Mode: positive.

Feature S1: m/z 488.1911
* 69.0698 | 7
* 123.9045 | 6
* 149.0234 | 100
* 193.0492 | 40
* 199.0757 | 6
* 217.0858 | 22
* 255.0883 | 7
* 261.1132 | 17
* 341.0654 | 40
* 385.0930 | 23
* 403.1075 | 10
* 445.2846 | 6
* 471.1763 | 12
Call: C25H30NO9+; most likely C25H26O9 as [M+NH4]+. No structure assigned. Confidence 0.90. Retention time: 18.2 min.
Fragment ions: 69.0698 C5H9+; 149.0234 C8H5O3+; 193.0492 C10H9O4+; 199.0757 C13H11O2+; 217.0858 C13H13O3+; 341.0654 C18H13O7+

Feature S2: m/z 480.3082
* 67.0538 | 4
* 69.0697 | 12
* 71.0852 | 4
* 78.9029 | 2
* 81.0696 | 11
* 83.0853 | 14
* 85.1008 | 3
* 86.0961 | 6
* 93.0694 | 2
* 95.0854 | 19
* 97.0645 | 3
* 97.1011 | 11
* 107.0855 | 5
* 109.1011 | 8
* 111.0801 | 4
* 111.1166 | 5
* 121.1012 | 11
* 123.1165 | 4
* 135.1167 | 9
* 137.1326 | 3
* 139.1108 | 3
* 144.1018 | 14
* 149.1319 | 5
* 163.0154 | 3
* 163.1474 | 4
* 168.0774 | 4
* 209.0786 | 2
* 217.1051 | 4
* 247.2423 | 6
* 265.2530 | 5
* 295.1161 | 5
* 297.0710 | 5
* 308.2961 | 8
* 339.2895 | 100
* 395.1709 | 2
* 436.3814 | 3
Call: LPE 18:1, C23H46NO7P, [M+H]+; lysophosphatidylethanolamine by its class-specific fragments. Retention time: 18.3 min.
Fragment ions: 69.0697 C5H9+; 81.0696 C6H9+; 83.0853 C6H11+; 95.0854 C7H11+; 97.1011 C7H13+; 107.0855 C8H11+; 109.1011 C8H13+; 111.1166 C8H15+; 121.1012 C9H13+; 123.1165 C9H15+; 135.1167 C10H15+; 144.1018 C7H14NO2+; 149.1319 C11H17+; 163.1474 C12H19+; 168.0774 C5H15NO3P+; 247.2423 C18H31+; 265.2530 C18H33O+; 339.2895 C21H39O3+

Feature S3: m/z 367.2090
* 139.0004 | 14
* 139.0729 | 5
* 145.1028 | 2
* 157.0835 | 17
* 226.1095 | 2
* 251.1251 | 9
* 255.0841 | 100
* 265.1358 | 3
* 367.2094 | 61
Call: C18H32NaO6+; most likely C18H32O6 as [M+Na]+. No structure assigned. Likely class: Fatty Acyls. Confidence 1.00. Retention time: 18.3 min.
Fragment ions: 139.0004 C4H4NaO4+; 139.0729 C6H12NaO2+; 157.0835 C6H14NaO3+; 251.1251 C12H20NaO4+; 255.0841 C10H16NaO6+; 367.2094 C18H32NaO6+ (precursor)

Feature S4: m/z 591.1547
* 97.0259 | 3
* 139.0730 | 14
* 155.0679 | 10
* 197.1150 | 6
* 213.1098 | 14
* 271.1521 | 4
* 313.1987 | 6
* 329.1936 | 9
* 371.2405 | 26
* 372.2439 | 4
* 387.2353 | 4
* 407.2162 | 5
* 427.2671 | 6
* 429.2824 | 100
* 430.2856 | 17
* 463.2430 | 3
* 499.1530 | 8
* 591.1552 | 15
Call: Unassigned. Retention time: 18.4 min.

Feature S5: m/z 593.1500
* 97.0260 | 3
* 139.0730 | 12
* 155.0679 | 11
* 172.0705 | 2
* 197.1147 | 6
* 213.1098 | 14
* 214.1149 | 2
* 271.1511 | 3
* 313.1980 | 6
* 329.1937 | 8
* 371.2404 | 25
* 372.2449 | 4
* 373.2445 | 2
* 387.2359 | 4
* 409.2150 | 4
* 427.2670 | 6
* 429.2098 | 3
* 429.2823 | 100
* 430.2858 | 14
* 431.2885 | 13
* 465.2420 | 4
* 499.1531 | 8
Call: Unknown. Retention time: 18.4 min.

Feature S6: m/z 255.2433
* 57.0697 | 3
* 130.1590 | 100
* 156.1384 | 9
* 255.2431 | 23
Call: C15H31N2O+; most likely C15H30N2O as [M+H]+. No structure assigned. Likely class: Organic carbonic acids and derivatives. Confidence 0.99. Retention time: 18.5 min.
Possible structures for C15H30N2O [M+H]+ (probability): 1,1-dibutyl-3-cyclohexylurea, CCCCN(CCCC)C(=O)NC1CCCCC1: 0.32; 3-cyclohexyl-1,1-bis(2-methylpropyl)urea, CC(C)CN(CC(C)C)C(=O)NC1CCCCC1: 0.17; other: 0.51
Fragment ions: 130.1590 C8H20N+; 156.1384 C9H18NO+ (loss of C6H13N); 255.2431 C15H31N2O+ (precursor)

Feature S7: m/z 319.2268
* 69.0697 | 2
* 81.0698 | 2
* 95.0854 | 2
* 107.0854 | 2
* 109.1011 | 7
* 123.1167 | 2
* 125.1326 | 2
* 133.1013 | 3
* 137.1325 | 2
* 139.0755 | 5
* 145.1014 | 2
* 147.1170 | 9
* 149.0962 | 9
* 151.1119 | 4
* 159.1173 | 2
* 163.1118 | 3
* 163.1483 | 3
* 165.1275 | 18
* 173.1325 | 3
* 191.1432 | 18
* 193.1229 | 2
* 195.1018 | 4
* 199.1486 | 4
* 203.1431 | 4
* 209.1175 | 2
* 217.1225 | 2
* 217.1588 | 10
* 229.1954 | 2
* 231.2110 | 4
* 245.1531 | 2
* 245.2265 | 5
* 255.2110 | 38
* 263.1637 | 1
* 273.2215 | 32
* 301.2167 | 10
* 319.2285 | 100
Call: C20H31O3+; most likely C20H30O3 as [M+H]+. No structure assigned. Likely class: Prenol lipids. Confidence 0.95. Retention time: 18.6 min.
Fragment ions: 69.0697 C5H9+; 81.0698 C6H9+; 95.0854 C7H11+; 107.0854 C8H11+; 109.1011 C8H13+; 123.1167 C9H15+; 125.1326 C9H17+; 133.1013 C10H13+; 137.1325 C10H17+; 139.0755 C8H11O2+; 145.1014 C11H13+; 147.1170 C11H15+; 149.0962 C10H13O+; 151.1119 C10H15O+; 159.1173 C12H15+; 163.1118 C11H15O+; 163.1483 C12H19+; 165.1275 C11H17O+; 173.1325 C13H17+; 191.1432 C13H19O+; 193.1229 C12H17O2+; 195.1018 C11H15O3+; 199.1486 C15H19+; 203.1431 C14H19O+; 209.1175 C12H17O3+; 217.1225 C14H17O2+; 217.1588 C15H21O+; 229.1954 C17H25+ (loss of C3H6O3); 231.2110 C17H27+ (loss of C3H4O3); 245.1531 C16H21O2+ (loss of C4H10O); 245.2265 C18H29+ (loss of C2H2O3); 255.2110 C19H27+ (loss of CH2O2 + H2O); 273.2215 C19H29O+ (loss of CH2O2); 301.2167 C20H29O2+ (loss of H2O); 319.2285 C20H31O3+ (precursor)

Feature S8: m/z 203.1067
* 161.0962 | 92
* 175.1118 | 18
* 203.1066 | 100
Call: Ion formula C13H15O2+; adduct and structure open. Confidence 1.00. Retention time: 18.7 min.
Fragment ions: 161.0962 C11H13O+ (loss of C2H2O); 175.1118 C12H15O+ (loss of CO); 203.1066 C13H15O2+ (precursor)

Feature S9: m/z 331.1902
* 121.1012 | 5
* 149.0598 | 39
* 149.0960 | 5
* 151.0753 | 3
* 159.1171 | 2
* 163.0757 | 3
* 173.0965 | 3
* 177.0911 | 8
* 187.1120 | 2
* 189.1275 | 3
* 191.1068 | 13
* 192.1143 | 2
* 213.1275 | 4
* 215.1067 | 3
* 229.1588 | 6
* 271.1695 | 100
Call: C20H27O4+; most likely C20H26O4 as [M+H]+. No structure assigned. Confidence 0.84. Retention time: 18.7 min.
Fragment ions: 121.1012 C9H13+; 149.0598 C9H9O2+; 149.0960 C10H13O+; 177.0911 C11H13O2+; 191.1068 C12H15O2+; 229.1588 C16H21O+; 271.1695 C18H23O2+ (loss of C2H4O2)

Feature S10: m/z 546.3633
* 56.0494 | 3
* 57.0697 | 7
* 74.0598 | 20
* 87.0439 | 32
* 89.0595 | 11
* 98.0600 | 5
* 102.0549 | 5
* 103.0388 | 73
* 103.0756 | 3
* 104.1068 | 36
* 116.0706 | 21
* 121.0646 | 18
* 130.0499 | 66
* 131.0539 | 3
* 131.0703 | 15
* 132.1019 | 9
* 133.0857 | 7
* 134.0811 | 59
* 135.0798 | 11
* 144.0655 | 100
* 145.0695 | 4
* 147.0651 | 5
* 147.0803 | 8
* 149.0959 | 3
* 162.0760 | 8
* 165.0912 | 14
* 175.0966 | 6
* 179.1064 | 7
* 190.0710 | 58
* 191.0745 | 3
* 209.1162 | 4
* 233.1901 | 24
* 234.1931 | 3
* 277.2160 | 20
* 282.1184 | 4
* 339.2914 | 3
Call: Ion formula C28H52NO9+; adduct and structure open. Confidence 0.97. Retention time: 18.8 min.
Fragment ions: 57.0697 C4H9+; 87.0439 C4H7O2+; 89.0595 C4H9O2+; 103.0388 C4H7O3+; 121.0646 C8H9O+; 131.0703 C6H11O3+; 133.0857 C6H13O3+; 135.0798 C9H11O+; 147.0651 C6H11O4+; 147.0803 C10H11O+; 162.0760 C6H12NO4+; 165.0912 C10H13O2+; 175.0966 C8H15O4+; 179.1064 C11H15O2+; 190.0710 C7H12NO5+; 233.1901 C16H25O+; 277.2160 C18H29O2+; 282.1184 C10H20NO8+

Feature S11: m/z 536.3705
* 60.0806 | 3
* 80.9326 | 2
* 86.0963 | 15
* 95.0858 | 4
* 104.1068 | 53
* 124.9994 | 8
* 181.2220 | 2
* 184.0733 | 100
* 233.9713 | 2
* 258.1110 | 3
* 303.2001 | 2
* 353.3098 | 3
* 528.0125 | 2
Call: lysophosphatidylcholine; LPC 19:1; C27H54NO7P; [M+H]+. Retention time: 19.0 min.
Fragment ions: 86.0963 C5H12N+; 104.1068 C5H14NO+; 124.9994 C2H6O4P+; 184.0733 C5H15NO4P+

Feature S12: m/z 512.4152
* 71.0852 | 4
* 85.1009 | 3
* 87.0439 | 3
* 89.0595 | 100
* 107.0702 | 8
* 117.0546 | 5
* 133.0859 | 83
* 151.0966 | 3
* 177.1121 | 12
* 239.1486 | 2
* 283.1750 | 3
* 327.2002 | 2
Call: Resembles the [M+NH4]+ spectrum of Polidocanol (CCCCCCCCCCCCOCCOCCOCCOCCOCCOCCOCCOCCOCCO, m/z 600.4681); the precursor differs by -C4H8O2. So [M+NH4]+ of C26H54O8. The scaffold is a hypothesis. Retention time: 19.1 min.
Fragment ions: 71.0852 C5H11+; 85.1009 C6H13+; 87.0439 C4H7O2+; 89.0595 C4H9O2+; 107.0702 C4H11O3+; 133.0859 C6H13O3+; 151.0966 C6H15O4+; 177.1121 C8H17O4+; 239.1486 C10H23O6+; 283.1750 C12H27O7+

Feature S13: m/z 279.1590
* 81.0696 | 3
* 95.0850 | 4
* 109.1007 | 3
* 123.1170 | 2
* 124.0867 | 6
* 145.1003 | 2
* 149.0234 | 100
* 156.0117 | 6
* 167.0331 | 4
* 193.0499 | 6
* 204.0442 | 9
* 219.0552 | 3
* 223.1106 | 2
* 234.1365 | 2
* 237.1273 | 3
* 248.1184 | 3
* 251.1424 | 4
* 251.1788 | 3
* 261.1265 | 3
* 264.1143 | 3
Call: C16H23O4+; most likely C16H22O4 as [M+H]+. No structure assigned. Likely class: Benzene and substituted derivatives. Confidence 0.94. Retention time: 19.2 min.
Possible structures for C16H22O4 [M+H]+ (probability): Octyl hydrogen phthalate, CCCCCCCCOC(=O)c1ccccc1C(=O)O: 0.21; Dibutyl phthalate, CCCCOC(=O)c1ccccc1C(=O)OCCCC: 0.06; 1-O-butyl 2-O-tert-butyl benzene-1,2-dicarboxylate, CCCCOC(=O)c1ccccc1C(=O)OC(C)(C)C: 0.06; other: 0.67
Fragment ions: 95.0850 C7H11+; 149.0234 C8H5O3+; 193.0499 C10H9O4+ (loss of C6H14)

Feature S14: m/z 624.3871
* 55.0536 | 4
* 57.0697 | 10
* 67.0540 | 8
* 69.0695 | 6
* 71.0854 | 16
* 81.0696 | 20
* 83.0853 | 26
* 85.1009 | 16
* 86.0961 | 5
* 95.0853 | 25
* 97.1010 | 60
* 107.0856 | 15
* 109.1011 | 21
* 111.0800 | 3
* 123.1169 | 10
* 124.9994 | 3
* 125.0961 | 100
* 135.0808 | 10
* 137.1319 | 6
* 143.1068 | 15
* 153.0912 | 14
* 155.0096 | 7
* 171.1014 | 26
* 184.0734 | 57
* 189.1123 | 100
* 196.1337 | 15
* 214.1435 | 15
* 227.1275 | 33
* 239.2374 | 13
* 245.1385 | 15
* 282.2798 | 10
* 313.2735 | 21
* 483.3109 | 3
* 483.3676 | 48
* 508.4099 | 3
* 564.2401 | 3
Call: Ion formula C30H59NO10P+; adduct and structure open. Likely class: Glycerophospholipids. Confidence 1.00. Retention time: 19.3 min.
Fragment ions: 57.0697 C4H9+; 67.0540 C5H7+; 69.0695 C5H9+; 71.0854 C5H11+; 81.0696 C6H9+; 83.0853 C6H11+; 85.1009 C6H13+; 86.0961 C5H12N+; 95.0853 C7H11+; 97.1010 C7H13+; 107.0856 C8H11+; 109.1011 C8H13+; 123.1169 C9H15+; 125.0961 C8H13O+; 135.0808 C9H11O+; 137.1319 C10H17+; 143.1068 C8H15O2+; 153.0912 C9H13O2+; 155.0096 C3H8O5P+; 171.1014 C9H15O3+; 184.0734 C5H15NO4P+; 189.1123 C9H17O4+; 196.1337 C11H18NO2+; 214.1435 C11H20NO3+; 227.1275 C12H19O4+; 239.2374 C16H31O+; 245.1385 C12H21O5+; 282.2798 C18H36NO+; 313.2735 C19H37O3+; 483.3676 C28H51O6+

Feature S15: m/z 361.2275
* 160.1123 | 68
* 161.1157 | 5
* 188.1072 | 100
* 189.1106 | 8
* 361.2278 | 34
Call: C24H29N2O+; most likely C24H28N2O as [M+H]+. No structure assigned. Confidence 0.96. Retention time: 19.4 min.
Possible structures for C24H28N2O [M+H]+ (probability): CN1C(=CC2C(=O)C(C)(C)c3ccccc3N2C)C(C)(C)c2ccccc21: 0.26; CN1C2=CC3(OC2C(C)(C)c2ccccc21)N(C)c1ccccc1C3(C)C: 0.11; CN(C)c1ccc(C=C2CCCC(=Cc3ccc(N(C)C)cc3)C2=O)cc1: 0.05; other: 0.58
Fragment ions: 160.1123 C11H14N+; 188.1072 C12H14NO+; 361.2278 C24H29N2O+ (precursor)

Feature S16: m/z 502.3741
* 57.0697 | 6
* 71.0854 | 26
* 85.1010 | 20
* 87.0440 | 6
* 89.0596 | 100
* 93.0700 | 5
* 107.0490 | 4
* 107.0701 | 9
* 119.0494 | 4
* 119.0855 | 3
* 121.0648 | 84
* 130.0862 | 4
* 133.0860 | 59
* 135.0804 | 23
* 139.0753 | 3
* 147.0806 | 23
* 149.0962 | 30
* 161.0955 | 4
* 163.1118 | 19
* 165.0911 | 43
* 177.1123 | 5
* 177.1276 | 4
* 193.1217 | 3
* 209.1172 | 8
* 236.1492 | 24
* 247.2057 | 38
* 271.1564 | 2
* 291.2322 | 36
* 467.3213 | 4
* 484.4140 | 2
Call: Ion formula C27H52NO7+; adduct and structure open. Confidence 1.00. Retention time: 19.5 min.
Fragment ions: 57.0697 C4H9+; 71.0854 C5H11+; 85.1010 C6H13+; 87.0440 C4H7O2+; 93.0700 C7H9+; 107.0701 C4H11O3+; 119.0494 C8H7O+; 121.0648 C8H9O+; 135.0804 C9H11O+; 147.0806 C10H11O+; 149.0962 C10H13O+; 161.0955 C11H13O+; 163.1118 C11H15O+; 165.0911 C10H13O2+; 209.1172 C12H17O3+; 236.1492 C10H22NO5+; 247.2057 C17H27O+

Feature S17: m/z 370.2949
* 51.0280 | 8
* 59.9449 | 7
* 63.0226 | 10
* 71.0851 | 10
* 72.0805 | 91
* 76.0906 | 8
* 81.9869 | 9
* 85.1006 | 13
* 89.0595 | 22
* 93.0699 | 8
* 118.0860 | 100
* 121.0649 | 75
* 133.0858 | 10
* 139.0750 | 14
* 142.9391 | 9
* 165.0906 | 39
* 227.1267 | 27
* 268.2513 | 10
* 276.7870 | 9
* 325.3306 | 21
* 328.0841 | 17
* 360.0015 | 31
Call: Ion formula C21H40NO4+; adduct and structure open. Confidence 0.98. Retention time: 19.6 min.
Fragment ions: 63.0226 C5H3+; 71.0851 C5H11+; 72.0805 C4H10N+; 85.1006 C6H13+; 93.0699 C7H9+; 118.0860 C5H12NO2+; 121.0649 C8H9O+; 139.0750 C8H11O2+; 165.0906 C10H13O2+; 227.1267 C12H19O4+

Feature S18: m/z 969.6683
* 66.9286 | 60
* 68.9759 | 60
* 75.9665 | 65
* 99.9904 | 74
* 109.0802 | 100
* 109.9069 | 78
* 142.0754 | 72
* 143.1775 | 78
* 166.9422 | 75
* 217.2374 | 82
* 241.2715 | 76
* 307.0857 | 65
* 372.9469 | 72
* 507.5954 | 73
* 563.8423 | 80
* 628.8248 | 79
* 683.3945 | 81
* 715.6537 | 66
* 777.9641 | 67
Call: Unassigned. Retention time: 19.7 min.

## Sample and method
Source given for the study: environmental samples
Instrument: Q Exactive
Preparation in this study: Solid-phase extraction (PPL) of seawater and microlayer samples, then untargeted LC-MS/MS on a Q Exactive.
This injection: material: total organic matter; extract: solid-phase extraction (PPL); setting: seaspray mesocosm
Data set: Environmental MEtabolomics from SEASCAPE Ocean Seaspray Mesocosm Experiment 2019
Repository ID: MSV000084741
